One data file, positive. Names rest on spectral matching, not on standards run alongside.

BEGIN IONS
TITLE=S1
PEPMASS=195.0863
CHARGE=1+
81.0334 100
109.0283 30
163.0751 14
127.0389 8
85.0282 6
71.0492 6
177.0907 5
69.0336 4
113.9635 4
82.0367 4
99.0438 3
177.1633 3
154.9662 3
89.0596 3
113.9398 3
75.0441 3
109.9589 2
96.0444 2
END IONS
Formula C7H14O6, ion [M+H]+. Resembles Quebrachitol (COC1C(O)C(O)C(O)C(O)C1O) but not peak for peak; possibly an isomer. Belongs to Organooxygen compounds. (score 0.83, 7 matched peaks). RT = 1.2 min.
Peak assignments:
  69.0336 C4H5O+
  71.0492 C4H7O+
  81.0334 C5H5O+
  85.0282 C4H5O2+
  99.0438 C5H7O2+
  109.0283 C6H5O2+
  127.0389 C6H7O3+

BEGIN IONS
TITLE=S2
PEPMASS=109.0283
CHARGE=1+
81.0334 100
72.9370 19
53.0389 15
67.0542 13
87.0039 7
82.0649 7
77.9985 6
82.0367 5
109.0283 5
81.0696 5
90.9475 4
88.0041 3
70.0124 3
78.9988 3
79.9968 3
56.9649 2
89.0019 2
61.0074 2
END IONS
Ion formula C6H5O2+; adduct and structure open. Possibly formed in the source. RT = 1.2 min.
Peak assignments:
  53.0389 C4H5+
  81.0334 C5H5O+
  109.0283 C6H5O2+ precursor

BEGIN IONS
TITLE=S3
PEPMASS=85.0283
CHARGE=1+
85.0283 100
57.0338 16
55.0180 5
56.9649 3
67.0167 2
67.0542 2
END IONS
Ion formula C4H5O2+; adduct and structure open. RT = 1.2 min.
Peak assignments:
  55.0180 C3H3O+
  57.0338 C3H5O+
  67.0167 C4H3O+
  85.0283 C4H5O2+ precursor

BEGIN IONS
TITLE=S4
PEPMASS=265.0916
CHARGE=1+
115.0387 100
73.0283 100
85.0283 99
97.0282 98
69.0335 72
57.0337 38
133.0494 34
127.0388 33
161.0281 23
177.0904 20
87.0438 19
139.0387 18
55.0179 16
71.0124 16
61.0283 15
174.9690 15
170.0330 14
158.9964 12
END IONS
Ion formula C10H17O8+; adduct and structure open. RT = 1.2 min.
Peak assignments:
  55.0179 C3H3O+
  57.0337 C3H5O+
  61.0283 C2H5O2+
  69.0335 C4H5O+
  71.0124 C3H3O2+
  73.0283 C3H5O2+
  85.0283 C4H5O2+
  87.0438 C4H7O2+
  97.0282 C5H5O2+
  115.0387 C5H7O3+
  127.0388 C6H7O3+
  133.0494 C5H9O4+
  139.0387 C7H7O3+

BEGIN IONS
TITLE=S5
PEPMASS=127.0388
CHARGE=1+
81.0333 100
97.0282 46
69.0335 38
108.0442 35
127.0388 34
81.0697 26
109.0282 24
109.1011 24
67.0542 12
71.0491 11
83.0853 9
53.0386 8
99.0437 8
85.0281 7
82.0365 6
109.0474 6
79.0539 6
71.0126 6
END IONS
Ion formula C6H7O3+; adduct and structure open. Possibly formed in the source. RT = 1.2 min.
Peak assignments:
  53.0386 C4H5+
  69.0335 C4H5O+
  71.0126 C3H3O2+
  71.0491 C4H7O+
  81.0333 C5H5O+
  85.0281 C4H5O2+
  97.0282 C5H5O2+
  99.0437 C5H7O2+
  109.0282 C6H5O2+
  127.0388 C6H7O3+ precursor

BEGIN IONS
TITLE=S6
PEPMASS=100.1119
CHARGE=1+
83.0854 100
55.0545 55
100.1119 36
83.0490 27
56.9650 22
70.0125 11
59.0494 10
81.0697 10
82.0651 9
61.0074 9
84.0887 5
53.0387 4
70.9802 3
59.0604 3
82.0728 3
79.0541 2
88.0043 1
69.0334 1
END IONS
Ion formula C6H14N+; adduct and structure open. Likely class: Organonitrogen compounds. RT = 1.2 min.
Peak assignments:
  53.0387 C4H5+
  55.0545 C4H7+
  83.0854 C6H11+
  100.1119 C6H14N+ precursor

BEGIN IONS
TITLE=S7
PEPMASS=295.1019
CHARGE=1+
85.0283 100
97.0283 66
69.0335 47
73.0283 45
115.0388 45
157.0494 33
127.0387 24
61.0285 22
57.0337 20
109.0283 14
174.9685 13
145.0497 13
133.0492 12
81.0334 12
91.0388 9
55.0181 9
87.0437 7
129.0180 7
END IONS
Ion formula C11H19O9+; adduct and structure open. RT = 1.3 min.
Ranked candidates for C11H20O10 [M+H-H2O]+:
  Vicianose, OC1COC(OCC2OC(O)C(O)C(O)C2O)C(O)C1O: 15%
  O=CC(O)C(O)C(O)COC1OC(CO)C(O)C(O)C1O: 3%
  not listed: 82%
Peak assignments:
  55.0181 C3H3O+
  57.0337 C3H5O+
  61.0285 C2H5O2+
  69.0335 C4H5O+
  73.0283 C3H5O2+
  81.0334 C5H5O+
  85.0283 C4H5O2+
  87.0437 C4H7O2+
  91.0388 C3H7O3+
  97.0283 C5H5O2+
  109.0283 C6H5O2+
  115.0388 C5H7O3+
  127.0387 C6H7O3+
  129.0180 C5H5O4+
  133.0492 C5H9O4+
  145.0497 C6H9O4+
  157.0494 C7H9O4+

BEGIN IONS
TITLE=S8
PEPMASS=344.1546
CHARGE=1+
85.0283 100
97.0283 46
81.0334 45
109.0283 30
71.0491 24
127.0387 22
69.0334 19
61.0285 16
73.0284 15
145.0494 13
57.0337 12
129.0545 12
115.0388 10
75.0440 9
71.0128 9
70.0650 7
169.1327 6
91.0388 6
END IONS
Likely formula C12H22O10 ([M+NH4]+, ion C12H26NO10+). Likely class: Organooxygen compounds. RT = 1.3 min.
Peak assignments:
  57.0337 C3H5O+
  61.0285 C2H5O2+
  69.0334 C4H5O+
  71.0128 C3H3O2+
  71.0491 C4H7O+
  73.0284 C3H5O2+
  75.0440 C3H7O2+
  81.0334 C5H5O+
  85.0283 C4H5O2+
  91.0388 C3H7O3+
  97.0283 C5H5O2+
  109.0283 C6H5O2+
  115.0388 C5H7O3+
  127.0387 C6H7O3+
  129.0545 C6H9O3+
  145.0494 C6H9O4+

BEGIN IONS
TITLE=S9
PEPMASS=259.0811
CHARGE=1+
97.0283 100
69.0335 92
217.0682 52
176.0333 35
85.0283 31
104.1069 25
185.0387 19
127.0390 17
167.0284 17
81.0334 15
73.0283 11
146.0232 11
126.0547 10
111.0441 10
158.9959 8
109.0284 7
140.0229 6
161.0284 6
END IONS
Ion formula C11H15O7+; adduct and structure open. RT = 1.3 min.
Peak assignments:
  69.0335 C4H5O+
  73.0283 C3H5O2+
  81.0334 C5H5O+
  85.0283 C4H5O2+
  97.0283 C5H5O2+
  109.0284 C6H5O2+
  111.0441 C6H7O2+
  127.0390 C6H7O3+

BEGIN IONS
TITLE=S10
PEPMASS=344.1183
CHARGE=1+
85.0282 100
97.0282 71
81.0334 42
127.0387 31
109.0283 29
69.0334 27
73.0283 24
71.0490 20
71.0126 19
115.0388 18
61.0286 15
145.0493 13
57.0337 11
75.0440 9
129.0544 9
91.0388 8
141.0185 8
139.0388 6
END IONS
Likely formula C11H18O11 ([M+NH4]+, ion C11H22NO11+). RT = 1.3 min.
Peak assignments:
  57.0337 C3H5O+
  61.0286 C2H5O2+
  69.0334 C4H5O+
  71.0126 C3H3O2+
  71.0490 C4H7O+
  73.0283 C3H5O2+
  75.0440 C3H7O2+
  81.0334 C5H5O+
  85.0282 C4H5O2+
  91.0388 C3H7O3+
  97.0282 C5H5O2+
  109.0283 C6H5O2+
  115.0388 C5H7O3+
  127.0387 C6H7O3+
  129.0544 C6H9O3+
  139.0388 C7H7O3+
  141.0185 C6H5O4+
  145.0493 C6H9O4+

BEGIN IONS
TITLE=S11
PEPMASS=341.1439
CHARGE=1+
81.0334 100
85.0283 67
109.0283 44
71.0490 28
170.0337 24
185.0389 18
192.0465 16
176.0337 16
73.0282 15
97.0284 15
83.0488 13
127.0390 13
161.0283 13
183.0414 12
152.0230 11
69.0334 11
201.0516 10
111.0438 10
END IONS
Likely formula C13H24O10 ([M+H]+, ion C13H25O10+). Likely class: Organooxygen compounds. RT = 1.3 min.
Peak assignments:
  69.0334 C4H5O+
  71.0490 C4H7O+
  73.0282 C3H5O2+
  81.0334 C5H5O+
  83.0488 C5H7O+
  85.0283 C4H5O2+
  97.0284 C5H5O2+
  109.0283 C6H5O2+
  111.0438 C6H7O2+
  127.0390 C6H7O3+

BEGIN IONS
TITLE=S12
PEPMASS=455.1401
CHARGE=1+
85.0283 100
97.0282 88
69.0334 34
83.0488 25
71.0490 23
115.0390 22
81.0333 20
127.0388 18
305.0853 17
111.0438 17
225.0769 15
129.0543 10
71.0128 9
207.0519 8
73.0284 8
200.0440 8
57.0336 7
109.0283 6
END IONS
Ion formula C17H27O14+; adduct and structure open. Likely class: Organooxygen compounds. RT = 1.3 min.
Ranked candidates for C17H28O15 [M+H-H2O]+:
  CC1OC(OC2C(OC3C(C(=O)O)OC(O)C(O)C3O)OCC(O)C2O)C(O)C(O)C1O: 25%
  not listed: 75%
Peak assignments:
  57.0336 C3H5O+
  69.0334 C4H5O+
  71.0128 C3H3O2+
  71.0490 C4H7O+
  73.0284 C3H5O2+
  81.0333 C5H5O+
  83.0488 C5H7O+
  85.0283 C4H5O2+
  97.0282 C5H5O2+
  109.0283 C6H5O2+
  111.0438 C6H7O2+
  115.0390 C5H7O3+
  127.0388 C6H7O3+
  129.0543 C6H9O3+
  225.0769 C11H13O5+
  305.0853 C12H17O9+

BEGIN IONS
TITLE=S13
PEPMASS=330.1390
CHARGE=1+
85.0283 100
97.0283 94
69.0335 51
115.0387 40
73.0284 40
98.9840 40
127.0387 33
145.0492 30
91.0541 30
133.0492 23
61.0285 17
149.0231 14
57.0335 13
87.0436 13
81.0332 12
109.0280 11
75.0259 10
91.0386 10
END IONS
Ion formula probably C11H24NO10+. RT = 1.3 min.
Peak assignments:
  57.0335 C3H5O+
  61.0285 C2H5O2+
  69.0335 C4H5O+
  73.0284 C3H5O2+
  81.0332 C5H5O+
  85.0283 C4H5O2+
  87.0436 C4H7O2+
  91.0386 C3H7O3+
  91.0541 C7H7+
  97.0283 C5H5O2+
  109.0280 C6H5O2+
  115.0387 C5H7O3+
  127.0387 C6H7O3+
  133.0492 C5H9O4+
  145.0492 C6H9O4+
  149.0231 C8H5O3+

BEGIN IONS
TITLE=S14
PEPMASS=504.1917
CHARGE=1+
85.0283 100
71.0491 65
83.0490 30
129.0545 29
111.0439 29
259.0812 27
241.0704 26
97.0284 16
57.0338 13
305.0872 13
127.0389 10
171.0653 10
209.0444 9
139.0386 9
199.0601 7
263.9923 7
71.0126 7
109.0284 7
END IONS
Likely formula C18H30O15 ([M+NH4]+, ion C18H34NO15+). Likely class: Organooxygen compounds. RT = 1.4 min.
Peak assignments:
  57.0338 C3H5O+
  71.0126 C3H3O2+
  71.0491 C4H7O+
  83.0490 C5H7O+
  85.0283 C4H5O2+
  97.0284 C5H5O2+
  109.0284 C6H5O2+
  111.0439 C6H7O2+
  127.0389 C6H7O3+
  129.0545 C6H9O3+
  139.0386 C7H7O3+
  171.0653 C8H11O4+
  199.0601 C9H11O5+
  209.0444 C10H9O5+
  241.0704 C11H13O6+
  259.0812 C11H15O7+

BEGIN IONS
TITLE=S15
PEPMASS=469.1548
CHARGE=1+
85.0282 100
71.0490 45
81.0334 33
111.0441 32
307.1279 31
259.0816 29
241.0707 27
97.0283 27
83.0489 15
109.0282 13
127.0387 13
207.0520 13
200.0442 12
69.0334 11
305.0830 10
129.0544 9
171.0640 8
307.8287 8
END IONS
Ion formula C18H29O14+; adduct and structure open. RT = 1.4 min.
Peak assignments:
  69.0334 C4H5O+
  71.0490 C4H7O+
  81.0334 C5H5O+
  83.0489 C5H7O+
  85.0282 C4H5O2+
  97.0283 C5H5O2+
  109.0282 C6H5O2+
  111.0441 C6H7O2+
  127.0387 C6H7O3+
  129.0544 C6H9O3+
  171.0640 C8H11O4+
  241.0707 C11H13O6+
  259.0816 C11H15O7+

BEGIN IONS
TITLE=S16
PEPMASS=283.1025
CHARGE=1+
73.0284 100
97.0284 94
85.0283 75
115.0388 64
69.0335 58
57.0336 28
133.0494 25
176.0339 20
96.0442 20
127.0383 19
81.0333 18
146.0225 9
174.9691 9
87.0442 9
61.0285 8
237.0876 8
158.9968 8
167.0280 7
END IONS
Likely formula C10H18O9 ([M+H]+, ion C10H19O9+). RT = 1.4 min.
Peak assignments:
  57.0336 C3H5O+
  61.0285 C2H5O2+
  69.0335 C4H5O+
  73.0284 C3H5O2+
  81.0333 C5H5O+
  85.0283 C4H5O2+
  87.0442 C4H7O2+
  97.0284 C5H5O2+
  115.0388 C5H7O3+
  127.0383 C6H7O3+
  133.0494 C5H9O4+

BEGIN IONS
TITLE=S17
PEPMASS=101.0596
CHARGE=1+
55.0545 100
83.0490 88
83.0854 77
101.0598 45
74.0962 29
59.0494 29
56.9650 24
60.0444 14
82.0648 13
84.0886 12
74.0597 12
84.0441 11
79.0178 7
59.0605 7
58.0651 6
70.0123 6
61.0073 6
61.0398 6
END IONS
Ion formula C5H9O2+; adduct and structure open. Possibly formed in the source. RT = 1.4 min.
Peak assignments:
  55.0545 C4H7+
  59.0494 C3H7O+
  83.0490 C5H7O+
  101.0598 C5H9O2+ precursor

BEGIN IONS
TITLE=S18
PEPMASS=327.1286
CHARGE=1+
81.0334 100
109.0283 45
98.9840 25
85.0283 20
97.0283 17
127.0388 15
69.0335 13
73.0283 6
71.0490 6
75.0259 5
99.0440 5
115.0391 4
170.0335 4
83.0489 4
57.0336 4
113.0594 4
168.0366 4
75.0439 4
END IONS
Likely formula C12H22O10 ([M+H]+, ion C12H23O10+). Likely class: Organooxygen compounds. RT = 1.4 min.
Peak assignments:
  69.0335 C4H5O+
  71.0490 C4H7O+
  73.0283 C3H5O2+
  81.0334 C5H5O+
  85.0283 C4H5O2+
  97.0283 C5H5O2+
  99.0440 C5H7O2+
  109.0283 C6H5O2+
  115.0391 C5H7O3+
  127.0388 C6H7O3+

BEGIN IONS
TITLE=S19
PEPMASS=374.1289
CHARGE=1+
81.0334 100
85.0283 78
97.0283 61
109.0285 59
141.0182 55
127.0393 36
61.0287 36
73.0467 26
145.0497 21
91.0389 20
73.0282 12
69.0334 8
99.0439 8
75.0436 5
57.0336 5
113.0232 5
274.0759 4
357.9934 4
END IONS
Likely formula C12H20O12 ([M+NH4]+, ion C12H24NO12+). RT = 1.4 min.
Ranked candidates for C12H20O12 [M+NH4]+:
  Glca-gal, O=C(O)C1OC(OC2C(O)C(O)OC(CO)C2O)C(O)C(O)C1O: 7%
  4-O-Glucopyranuronosyl-galactose, O=C(O)C1OC(OC2C(CO)OC(O)C(O)C2O)C(O)C(O)C1O: 4%
  not listed: 89%
Peak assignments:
  57.0336 C3H5O+
  61.0287 C2H5O2+
  69.0334 C4H5O+
  73.0282 C3H5O2+
  75.0436 C3H7O2+
  81.0334 C5H5O+
  85.0283 C4H5O2+
  91.0389 C3H7O3+
  97.0283 C5H5O2+
  99.0439 C5H7O2+
  109.0285 C6H5O2+
  113.0232 C5H5O3+
  127.0393 C6H7O3+
  141.0182 C6H5O4+
  145.0497 C6H9O4+
  274.0759 C7H16NO10+

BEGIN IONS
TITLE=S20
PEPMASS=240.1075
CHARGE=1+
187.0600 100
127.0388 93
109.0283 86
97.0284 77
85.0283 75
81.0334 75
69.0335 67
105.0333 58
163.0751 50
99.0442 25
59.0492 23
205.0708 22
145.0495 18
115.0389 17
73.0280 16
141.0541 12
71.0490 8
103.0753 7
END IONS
Likely formula C8H14O7 ([M+NH4]+, ion C8H18NO7+). RT = 1.4 min.
Peak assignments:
  59.0492 C3H7O+
  69.0335 C4H5O+
  71.0490 C4H7O+
  73.0280 C3H5O2+
  81.0334 C5H5O+
  85.0283 C4H5O2+
  97.0284 C5H5O2+
  99.0442 C5H7O2+
  103.0753 C5H11O2+
  105.0333 C7H5O+
  109.0283 C6H5O2+
  115.0389 C5H7O3+
  127.0388 C6H7O3+
  141.0541 C7H9O3+
  145.0495 C6H9O4+
  187.0600 C8H11O5+
  205.0708 C8H13O6+

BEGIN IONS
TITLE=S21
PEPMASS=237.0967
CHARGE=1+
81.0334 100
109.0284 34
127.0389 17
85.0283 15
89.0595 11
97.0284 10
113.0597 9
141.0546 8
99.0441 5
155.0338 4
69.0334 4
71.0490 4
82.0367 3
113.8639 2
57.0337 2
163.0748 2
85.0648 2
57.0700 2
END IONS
Likely formula C9H16O7 ([M+H]+, ion C9H17O7+). Likely class: Organooxygen compounds. RT = 1.4 min.
Ranked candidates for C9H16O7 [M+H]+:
  COC1C(O)C(O)C(O)C(O)C1OC(C)=O: 18%
  [(3R,6R)-3,4,6-trihydroxy-5-methoxyoxan-2-yl]methyl acetate, COC1C(O)OC(COC(C)=O)C(O)C1O: 5%
  not listed: 77%
Peak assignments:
  69.0334 C4H5O+
  71.0490 C4H7O+
  81.0334 C5H5O+
  85.0283 C4H5O2+
  89.0595 C4H9O2+
  97.0284 C5H5O2+
  99.0441 C5H7O2+
  109.0284 C6H5O2+
  113.0597 C6H9O2+
  127.0389 C6H7O3+
  141.0546 C7H9O3+
  155.0338 C7H7O4+

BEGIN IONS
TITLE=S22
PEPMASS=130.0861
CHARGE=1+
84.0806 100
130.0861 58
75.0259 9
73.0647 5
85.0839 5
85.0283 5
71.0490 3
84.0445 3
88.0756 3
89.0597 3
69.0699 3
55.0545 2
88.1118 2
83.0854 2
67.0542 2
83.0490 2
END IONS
Ion formula C6H12NO2+; adduct and structure open. Possibly formed in the source. RT = 1.5 min.
Peak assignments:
  73.0647 C4H9O+
  84.0806 C5H10N+
  85.0283 C4H5O2+
  130.0861 C6H12NO2+ precursor

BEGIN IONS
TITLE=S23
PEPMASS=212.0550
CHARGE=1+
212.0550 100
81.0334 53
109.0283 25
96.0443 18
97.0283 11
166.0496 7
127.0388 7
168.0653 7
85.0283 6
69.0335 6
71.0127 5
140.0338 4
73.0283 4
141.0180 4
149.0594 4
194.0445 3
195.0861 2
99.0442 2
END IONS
Likely formula C9H9NO5 ([M+H]+, ion C9H10NO5+). RT = 1.5 min.
Peak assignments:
  69.0335 C4H5O+
  71.0127 C3H3O2+
  73.0283 C3H5O2+
  81.0334 C5H5O+
  85.0283 C4H5O2+
  96.0443 C5H6NO+
  97.0283 C5H5O2+
  99.0442 C5H7O2+
  109.0283 C6H5O2+
  127.0388 C6H7O3+
  140.0338 C6H6NO3+
  141.0180 C6H5O4+
  166.0496 C8H8NO3+
  168.0653 C8H10NO3+
  194.0445 C9H8NO4+
  212.0550 C9H10NO5+ precursor

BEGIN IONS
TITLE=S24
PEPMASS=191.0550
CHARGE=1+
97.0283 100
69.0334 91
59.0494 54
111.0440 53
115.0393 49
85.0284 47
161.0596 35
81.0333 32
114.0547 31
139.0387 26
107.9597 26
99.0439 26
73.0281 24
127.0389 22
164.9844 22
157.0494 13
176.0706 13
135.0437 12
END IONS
Ion formula C7H11O6+; adduct and structure open. RT = 1.5 min.
Ranked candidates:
  COC1OC(CO)C2OC(=O)OC12 as [M+H]+: 14%
  COC1OCC2OC(=O)OC2C1O as [M+H]+: 8%
  O=C1CC2OC(C(O)O)C(O)C2O1 as [M+H]+: 7%
  Glucoheptonic acid, O=C(O)C(O)C(O)C(O)C(O)C(O)CO as [M+H-2H2O]+: 5%
  not listed: 66%
Peak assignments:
  59.0494 C3H7O+
  69.0334 C4H5O+
  73.0281 C3H5O2+
  81.0333 C5H5O+
  85.0284 C4H5O2+
  97.0283 C5H5O2+
  99.0439 C5H7O2+
  111.0440 C6H7O2+
  115.0393 C5H7O3+
  127.0389 C6H7O3+

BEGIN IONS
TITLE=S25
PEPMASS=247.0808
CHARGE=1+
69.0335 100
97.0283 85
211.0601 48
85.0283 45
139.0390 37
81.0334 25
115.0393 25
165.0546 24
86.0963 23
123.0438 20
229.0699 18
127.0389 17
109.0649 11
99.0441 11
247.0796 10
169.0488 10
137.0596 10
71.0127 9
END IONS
Level 4: C10H15O7+. RT = 1.5 min.
Peak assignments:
  69.0335 C4H5O+
  71.0127 C3H3O2+
  81.0334 C5H5O+
  85.0283 C4H5O2+
  97.0283 C5H5O2+
  99.0441 C5H7O2+
  109.0649 C7H9O+
  115.0393 C5H7O3+
  123.0438 C7H7O2+
  127.0389 C6H7O3+
  137.0596 C8H9O2+
  139.0390 C7H7O3+
  165.0546 C9H9O3+
  169.0488 C8H9O4+
  211.0601 C10H11O5+
  229.0699 C10H13O6+
  247.0796 C10H15O7+ precursor

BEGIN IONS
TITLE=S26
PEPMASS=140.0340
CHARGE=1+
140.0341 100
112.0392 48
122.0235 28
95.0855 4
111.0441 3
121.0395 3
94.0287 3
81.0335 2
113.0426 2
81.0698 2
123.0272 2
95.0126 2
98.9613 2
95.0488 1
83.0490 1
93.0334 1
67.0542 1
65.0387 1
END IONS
Ion formula C6H6NO3+; adduct and structure open. Possibly formed in the source. RT = 1.5 min.
Peak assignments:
  81.0335 C5H5O+
  94.0287 C5H4NO+
  112.0392 C5H6NO2+
  122.0235 C6H4NO2+
  140.0341 C6H6NO3+ precursor

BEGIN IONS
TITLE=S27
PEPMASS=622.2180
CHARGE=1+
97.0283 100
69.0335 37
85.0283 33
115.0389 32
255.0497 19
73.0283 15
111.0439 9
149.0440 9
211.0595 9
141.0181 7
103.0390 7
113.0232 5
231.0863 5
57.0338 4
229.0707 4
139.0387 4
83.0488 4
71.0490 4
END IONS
Likely formula C22H36O19 ([M+NH4]+, ion C22H40NO19+). Likely class: Organooxygen compounds. RT = 1.5 min.
Peak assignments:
  57.0338 C3H5O+
  69.0335 C4H5O+
  73.0283 C3H5O2+
  85.0283 C4H5O2+
  97.0283 C5H5O2+
  103.0390 C4H7O3+
  111.0439 C6H7O2+
  113.0232 C5H5O3+
  115.0389 C5H7O3+
  139.0387 C7H7O3+
  141.0181 C6H5O4+
  149.0440 C5H9O5+
  211.0595 C10H11O5+
  229.0707 C10H13O6+
  231.0863 C10H15O6+
  255.0497 C11H11O7+

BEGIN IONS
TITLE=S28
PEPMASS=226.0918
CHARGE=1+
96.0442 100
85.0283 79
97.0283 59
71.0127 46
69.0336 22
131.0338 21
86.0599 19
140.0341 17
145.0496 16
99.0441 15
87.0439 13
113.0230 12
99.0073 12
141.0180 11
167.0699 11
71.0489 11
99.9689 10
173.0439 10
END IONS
Ion formula C7H16NO7+; adduct and structure open. RT = 1.5 min.
Peak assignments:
  69.0336 C4H5O+
  71.0127 C3H3O2+
  71.0489 C4H7O+
  85.0283 C4H5O2+
  87.0439 C4H7O2+
  97.0283 C5H5O2+
  99.0073 C4H3O3+
  99.0441 C5H7O2+
  113.0230 C5H5O3+
  131.0338 C5H7O4+
  141.0180 C6H5O4+
  145.0496 C6H9O4+
  173.0439 C7H9O5+

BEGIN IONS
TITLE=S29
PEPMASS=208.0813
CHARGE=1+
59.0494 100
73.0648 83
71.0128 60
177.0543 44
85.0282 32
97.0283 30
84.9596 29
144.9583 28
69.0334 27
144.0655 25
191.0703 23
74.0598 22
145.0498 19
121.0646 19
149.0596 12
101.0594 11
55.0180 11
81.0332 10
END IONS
Ion formula C7H14NO6+; adduct and structure open. RT = 1.6 min.
Peak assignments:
  55.0180 C3H3O+
  59.0494 C3H7O+
  69.0334 C4H5O+
  71.0128 C3H3O2+
  73.0648 C4H9O+
  81.0332 C5H5O+
  85.0282 C4H5O2+
  97.0283 C5H5O2+
  101.0594 C5H9O2+
  145.0498 C6H9O4+

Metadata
Organisms in the study include: Aspergillaceae sp., Meruliaceae sp.
Acquired on: Q Exactive Plus
Sample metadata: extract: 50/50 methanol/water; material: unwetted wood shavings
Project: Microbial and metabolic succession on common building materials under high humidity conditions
